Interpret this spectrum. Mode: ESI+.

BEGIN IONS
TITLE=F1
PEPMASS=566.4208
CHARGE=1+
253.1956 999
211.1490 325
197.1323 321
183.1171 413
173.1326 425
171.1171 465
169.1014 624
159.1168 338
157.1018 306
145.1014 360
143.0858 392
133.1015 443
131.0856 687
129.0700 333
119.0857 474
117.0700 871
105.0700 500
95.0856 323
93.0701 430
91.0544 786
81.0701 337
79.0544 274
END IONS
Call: Assigned ions: 253.1956 C19H25+, 169.1014 C13H13+, 117.0700 C9H9+, 91.0544 C7H7+. Composition C36H56NO4+; not identified further. (p = 0.96). tR 11.8 min.

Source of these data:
Species: Pseudo-nitzschia cuspidata
MS platform: Q Exactive
Method: Q Exactive
Treatment: jasmonic acid
Data set: 220420 PcuspJA EnvMetabOrbi
Repository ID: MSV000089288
